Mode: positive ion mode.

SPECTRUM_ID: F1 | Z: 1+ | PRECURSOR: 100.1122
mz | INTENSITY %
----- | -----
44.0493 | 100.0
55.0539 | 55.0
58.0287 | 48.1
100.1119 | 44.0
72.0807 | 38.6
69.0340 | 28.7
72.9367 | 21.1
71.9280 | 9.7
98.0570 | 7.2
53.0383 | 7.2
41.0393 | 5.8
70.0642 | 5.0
C6H14N+; most likely C6H13N as [M+H]+. No structure assigned. Estimated probability 0.97.
Assigned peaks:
100.1119 = C6H14N+ precursor
72.0807 = C4H10N+ loss of C2H4
70.0642 = C4H8N+ loss of C2H6
55.0539 = C4H7+ loss of C2H7N
53.0383 = C4H5+ loss of C2H9N
44.0493 = C2H6N+ loss of C4H8
41.0393 = C3H5+ loss of C3H9N
Possible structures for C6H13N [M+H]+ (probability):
CC1CCCCN1, p=0.13
Cyclohexylamine, NC1CCCCC1, p=0.06
2,5-dimethylpyrrolidine, CC1CCC(C)N1, p=0.03
none of these, p=0.78

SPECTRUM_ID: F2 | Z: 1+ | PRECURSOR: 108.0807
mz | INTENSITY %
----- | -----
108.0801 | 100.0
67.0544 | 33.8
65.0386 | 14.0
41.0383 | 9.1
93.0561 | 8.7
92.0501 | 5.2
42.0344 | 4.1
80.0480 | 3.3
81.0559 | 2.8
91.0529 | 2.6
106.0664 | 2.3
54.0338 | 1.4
[M+H]+ of 2,6-Dimethylpyridine (C7H9N); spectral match. Cc1cccc(C)n1 Stereochemistry is not determined.
Assigned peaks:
108.0801 = C7H10N+ precursor
93.0561 = C6H7N+•
92.0501 = C6H6N+ loss of CH4
67.0544 = C5H7+ loss of C2H3N
65.0386 = C5H5+ loss of C2H5N
42.0344 = C2H4N+ loss of C5H6
41.0383 = C3H5+ loss of C4H5N

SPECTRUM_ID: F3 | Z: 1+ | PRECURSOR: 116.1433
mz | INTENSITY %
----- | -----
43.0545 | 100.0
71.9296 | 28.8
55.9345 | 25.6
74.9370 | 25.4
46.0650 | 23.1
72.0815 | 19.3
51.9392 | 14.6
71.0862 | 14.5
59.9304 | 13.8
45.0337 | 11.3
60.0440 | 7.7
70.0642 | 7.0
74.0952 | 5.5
C7H18N+; most likely C7H17N as [M+H]+. No structure assigned. Estimated probability 0.91.
Assigned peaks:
72.0815 = C4H10N+ loss of C3H8
71.0862 = C5H11+ loss of C2H7N
46.0650 = C2H8N+ loss of C5H10
43.0545 = C3H7+ loss of C4H11N
Possible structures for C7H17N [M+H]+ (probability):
N,N-dimethylpentan-1-amine, CCCCCN(C)C, p=0.10
none of these, p=0.90

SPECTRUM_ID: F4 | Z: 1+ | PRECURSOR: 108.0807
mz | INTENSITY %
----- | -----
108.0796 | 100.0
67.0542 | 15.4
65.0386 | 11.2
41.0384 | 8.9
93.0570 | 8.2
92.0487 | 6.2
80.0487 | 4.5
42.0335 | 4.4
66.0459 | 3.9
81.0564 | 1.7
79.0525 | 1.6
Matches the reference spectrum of 2,6-Dimethylpyridine. Formula C7H9N, ion [M+H]+, structure Cc1cccc(C)n1.
Assigned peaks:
108.0796 = C7H10N+ precursor
93.0570 = C6H7N+•
92.0487 = C6H6N+ loss of CH4
80.0487 = C5H6N+ loss of C2H4
67.0542 = C5H7+ loss of C2H3N
65.0386 = C5H5+ loss of C2H5N
42.0335 = C2H4N+ loss of C5H6
41.0384 = C3H5+ loss of C4H5N

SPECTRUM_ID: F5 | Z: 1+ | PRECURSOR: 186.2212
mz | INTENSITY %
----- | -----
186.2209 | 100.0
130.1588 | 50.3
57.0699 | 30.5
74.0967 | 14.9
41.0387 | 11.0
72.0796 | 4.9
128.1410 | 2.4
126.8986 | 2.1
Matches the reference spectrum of Tributylamine. Formula C12H27N, ion [M+H]+, structure CCCCN(CCCC)CCCC. Isomers are not excluded.
Assigned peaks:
186.2209 = C12H28N+ precursor
130.1588 = C8H20N+ loss of C4H8
74.0967 = C4H12N+
72.0796 = C4H10N+
57.0699 = C4H9+

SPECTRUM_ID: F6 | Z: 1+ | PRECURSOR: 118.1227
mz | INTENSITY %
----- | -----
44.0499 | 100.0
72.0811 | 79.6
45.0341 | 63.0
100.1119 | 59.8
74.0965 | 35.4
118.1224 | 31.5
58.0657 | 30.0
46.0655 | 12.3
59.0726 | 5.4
[M+H]+, C6H15NO, CCN(CC)CCO, N,N-Diethylethanolamine [level 2].
Assigned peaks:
118.1224 = C6H16NO+ precursor
100.1119 = C6H14N+ loss of H2O
74.0965 = C4H12N+ loss of C2H4O
72.0811 = C4H10N+ loss of C2H6O
58.0657 = C3H8N+ loss of C3H8O
46.0655 = C2H8N+ loss of C4H8O
45.0341 = C2H5O+ loss of C4H11N
44.0499 = C2H6N+ loss of C4H10O

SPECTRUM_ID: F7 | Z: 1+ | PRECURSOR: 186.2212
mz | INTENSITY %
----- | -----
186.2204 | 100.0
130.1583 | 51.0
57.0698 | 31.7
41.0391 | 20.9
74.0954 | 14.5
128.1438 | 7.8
Ion formula C12H28N+; adduct and structure open. Estimated probability 1.00.
Assigned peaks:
186.2204 = C12H28N+ precursor
130.1583 = C8H20N+ loss of C4H8
128.1438 = C8H18N+ loss of C4H10
74.0954 = C4H12N+
57.0698 = C4H9+
41.0391 = C3H5+

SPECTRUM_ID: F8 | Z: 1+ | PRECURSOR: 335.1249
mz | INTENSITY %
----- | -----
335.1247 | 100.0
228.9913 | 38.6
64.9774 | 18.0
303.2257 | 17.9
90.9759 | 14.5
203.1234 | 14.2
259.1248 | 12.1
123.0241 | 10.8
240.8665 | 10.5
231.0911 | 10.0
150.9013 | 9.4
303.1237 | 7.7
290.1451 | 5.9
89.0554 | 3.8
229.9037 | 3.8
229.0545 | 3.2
Not annotated.

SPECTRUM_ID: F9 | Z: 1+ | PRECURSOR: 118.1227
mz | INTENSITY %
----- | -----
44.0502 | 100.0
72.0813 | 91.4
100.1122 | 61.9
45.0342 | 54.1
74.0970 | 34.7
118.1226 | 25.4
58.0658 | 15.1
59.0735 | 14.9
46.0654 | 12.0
C6H15NO, seen as [M+H]+. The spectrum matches N,N-Diethylethanolamine, CCN(CC)CCO (MSI level 2). No standard was run, so an isomer is possible.
Assigned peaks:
118.1226 = C6H16NO+ precursor
100.1122 = C6H14N+ loss of H2O
74.0970 = C4H12N+ loss of C2H4O
72.0813 = C4H10N+ loss of C2H6O
58.0658 = C3H8N+ loss of C3H8O
46.0654 = C2H8N+ loss of C4H8O
45.0342 = C2H5O+ loss of C4H11N
44.0502 = C2H6N+ loss of C4H10O

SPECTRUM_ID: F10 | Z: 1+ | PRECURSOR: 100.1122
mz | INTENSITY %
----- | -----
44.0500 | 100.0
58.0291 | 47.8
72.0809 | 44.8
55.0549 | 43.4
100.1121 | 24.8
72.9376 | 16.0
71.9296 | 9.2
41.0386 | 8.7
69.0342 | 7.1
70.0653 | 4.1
C6H14N+; most likely C6H13N as [M+H]+. No structure assigned. Estimated probability 0.97.
Assigned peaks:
100.1121 = C6H14N+ precursor
72.0809 = C4H10N+ loss of C2H4
70.0653 = C4H8N+ loss of C2H6
55.0549 = C4H7+ loss of C2H7N
44.0500 = C2H6N+ loss of C4H8
41.0386 = C3H5+ loss of C3H9N
Possible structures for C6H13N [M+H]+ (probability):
CC1CCCCN1, p=0.13
Cyclohexylamine, NC1CCCCC1, p=0.06
2,5-dimethylpyrrolidine, CC1CCC(C)N1, p=0.03
none of these, p=0.78

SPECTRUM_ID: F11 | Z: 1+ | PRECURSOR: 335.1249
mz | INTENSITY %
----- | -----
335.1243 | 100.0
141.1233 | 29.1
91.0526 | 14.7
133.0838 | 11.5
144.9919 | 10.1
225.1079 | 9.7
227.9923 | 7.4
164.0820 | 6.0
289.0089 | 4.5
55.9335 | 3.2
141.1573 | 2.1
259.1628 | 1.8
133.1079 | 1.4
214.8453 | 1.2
Unknown.

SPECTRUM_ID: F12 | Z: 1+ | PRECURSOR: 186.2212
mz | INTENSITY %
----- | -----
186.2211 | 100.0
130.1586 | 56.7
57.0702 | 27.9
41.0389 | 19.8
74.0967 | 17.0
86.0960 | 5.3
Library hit: Tributylamine; C12H27N; [M+H]+; CCCCN(CCCC)CCCC.
Assigned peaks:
186.2211 = C12H28N+ precursor
130.1586 = C8H20N+ loss of C4H8
86.0960 = C5H12N+
74.0967 = C4H12N+
57.0702 = C4H9+

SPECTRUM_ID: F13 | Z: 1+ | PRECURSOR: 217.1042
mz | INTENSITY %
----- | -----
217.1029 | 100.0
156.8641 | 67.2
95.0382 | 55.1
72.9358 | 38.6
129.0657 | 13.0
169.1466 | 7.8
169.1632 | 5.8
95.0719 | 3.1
No confident match or formula.

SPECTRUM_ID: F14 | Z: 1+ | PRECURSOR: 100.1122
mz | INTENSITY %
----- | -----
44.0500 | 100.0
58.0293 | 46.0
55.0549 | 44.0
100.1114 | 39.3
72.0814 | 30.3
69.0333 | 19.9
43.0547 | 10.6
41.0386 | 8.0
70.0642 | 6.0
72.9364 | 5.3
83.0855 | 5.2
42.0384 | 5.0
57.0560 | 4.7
C6H14N+; most likely C6H13N as [M+H]+. No structure assigned. Estimated probability 0.97.
Assigned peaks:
100.1114 = C6H14N+ precursor
83.0855 = C6H11+ loss of NH3
72.0814 = C4H10N+ loss of C2H4
70.0642 = C4H8N+ loss of C2H6
55.0549 = C4H7+ loss of C2H7N
44.0500 = C2H6N+ loss of C4H8
43.0547 = C3H7+ loss of C3H7N
41.0386 = C3H5+ loss of C3H9N
Possible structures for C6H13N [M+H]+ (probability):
CC1CCCCN1, p=0.13
Cyclohexylamine, NC1CCCCC1, p=0.06
2,5-dimethylpyrrolidine, CC1CCC(C)N1, p=0.03
none of these, p=0.78

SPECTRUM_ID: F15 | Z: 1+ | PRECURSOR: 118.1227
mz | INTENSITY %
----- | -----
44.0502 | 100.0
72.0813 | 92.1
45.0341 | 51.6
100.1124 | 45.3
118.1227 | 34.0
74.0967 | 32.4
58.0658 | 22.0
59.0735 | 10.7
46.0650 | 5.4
Neutral formula C6H15NO ([M+H]+); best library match N,N-Diethylethanolamine, SMILES CCN(CC)CCO.
Assigned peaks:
118.1227 = C6H16NO+ precursor
100.1124 = C6H14N+ loss of H2O
74.0967 = C4H12N+ loss of C2H4O
72.0813 = C4H10N+ loss of C2H6O
58.0658 = C3H8N+ loss of C3H8O
46.0650 = C2H8N+ loss of C4H8O
45.0341 = C2H5O+ loss of C4H11N
44.0502 = C2H6N+ loss of C4H10O

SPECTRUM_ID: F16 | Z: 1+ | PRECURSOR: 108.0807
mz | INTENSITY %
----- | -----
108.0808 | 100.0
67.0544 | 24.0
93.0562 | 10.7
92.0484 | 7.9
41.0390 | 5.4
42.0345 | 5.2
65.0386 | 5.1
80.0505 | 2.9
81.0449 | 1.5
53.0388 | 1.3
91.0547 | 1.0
Level 2: 2,6-Dimethylpyridine | C7H9N | [M+H]+ | Cc1cccc(C)n1.
Assigned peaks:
108.0808 = C7H10N+ precursor
93.0562 = C6H7N+•
92.0484 = C6H6N+ loss of CH4
67.0544 = C5H7+ loss of C2H3N
65.0386 = C5H5+ loss of C2H5N
42.0345 = C2H4N+ loss of C5H6
41.0390 = C3H5+ loss of C4H5N

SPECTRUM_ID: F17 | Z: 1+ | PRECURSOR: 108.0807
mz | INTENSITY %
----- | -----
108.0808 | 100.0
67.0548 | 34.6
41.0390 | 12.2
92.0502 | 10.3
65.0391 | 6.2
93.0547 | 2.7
Level 2: 2,6-Dimethylpyridine | C7H9N | [M+H]+ | Cc1cccc(C)n1 A positional isomer or stereoisomer could give the same spectrum.
Assigned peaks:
108.0808 = C7H10N+ precursor
67.0548 = C5H7+ loss of C2H3N
65.0391 = C5H5+ loss of C2H5N
41.0390 = C3H5+ loss of C4H5N

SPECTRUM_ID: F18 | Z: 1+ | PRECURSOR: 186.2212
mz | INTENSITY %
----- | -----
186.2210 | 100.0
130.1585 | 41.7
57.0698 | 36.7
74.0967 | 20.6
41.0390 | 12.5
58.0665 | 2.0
Ion formula C12H28N+; adduct and structure open. Class: Organonitrogen compounds. Estimated probability 1.00.
Assigned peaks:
186.2210 = C12H28N+ precursor
130.1585 = C8H20N+ loss of C4H8
74.0967 = C4H12N+
57.0698 = C4H9+
41.0390 = C3H5+

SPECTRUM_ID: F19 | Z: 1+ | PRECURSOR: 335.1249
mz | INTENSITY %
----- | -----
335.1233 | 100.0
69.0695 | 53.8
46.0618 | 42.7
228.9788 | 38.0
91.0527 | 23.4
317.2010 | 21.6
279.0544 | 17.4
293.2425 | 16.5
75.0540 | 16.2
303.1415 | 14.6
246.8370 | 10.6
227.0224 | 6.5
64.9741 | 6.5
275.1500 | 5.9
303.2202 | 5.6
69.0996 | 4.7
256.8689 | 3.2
Unknown.

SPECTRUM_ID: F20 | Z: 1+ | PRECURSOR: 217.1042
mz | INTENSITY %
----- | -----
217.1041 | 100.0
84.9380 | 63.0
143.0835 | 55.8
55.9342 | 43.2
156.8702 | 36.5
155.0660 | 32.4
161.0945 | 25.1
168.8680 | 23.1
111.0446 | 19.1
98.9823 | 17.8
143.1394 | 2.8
No confident match or formula.

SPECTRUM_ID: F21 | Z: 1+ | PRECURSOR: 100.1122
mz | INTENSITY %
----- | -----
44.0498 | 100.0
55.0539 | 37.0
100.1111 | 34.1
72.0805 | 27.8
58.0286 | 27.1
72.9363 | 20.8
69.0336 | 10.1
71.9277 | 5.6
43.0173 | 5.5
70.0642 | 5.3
C6H14N+; most likely C6H13N as [M+H]+. No structure assigned. Estimated probability 0.97.
Assigned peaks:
100.1111 = C6H14N+ precursor
72.0805 = C4H10N+ loss of C2H4
70.0642 = C4H8N+ loss of C2H6
55.0539 = C4H7+ loss of C2H7N
44.0498 = C2H6N+ loss of C4H8
Possible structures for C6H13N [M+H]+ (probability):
CC1CCCCN1, p=0.13
Cyclohexylamine, NC1CCCCC1, p=0.06
2,5-dimethylpyrrolidine, CC1CCC(C)N1, p=0.03
none of these, p=0.78

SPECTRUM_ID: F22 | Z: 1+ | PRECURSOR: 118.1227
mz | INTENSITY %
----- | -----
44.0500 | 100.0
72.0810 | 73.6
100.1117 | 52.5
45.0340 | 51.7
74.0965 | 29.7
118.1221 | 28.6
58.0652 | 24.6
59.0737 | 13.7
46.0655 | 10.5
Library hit: N,N-Diethylethanolamine; C6H15NO; [M+H]+; CCN(CC)CCO. Stereochemistry is not determined.
Assigned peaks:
118.1221 = C6H16NO+ precursor
100.1117 = C6H14N+ loss of H2O
74.0965 = C4H12N+ loss of C2H4O
72.0810 = C4H10N+ loss of C2H6O
58.0652 = C3H8N+ loss of C3H8O
46.0655 = C2H8N+ loss of C4H8O
45.0340 = C2H5O+ loss of C4H11N
44.0500 = C2H6N+ loss of C4H10O

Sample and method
Source: Homo sapiens
MS platform: 6545 Q-TOF LC/MS
Study: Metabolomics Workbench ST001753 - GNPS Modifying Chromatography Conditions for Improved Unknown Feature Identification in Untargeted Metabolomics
Tags: GNPS
MassIVE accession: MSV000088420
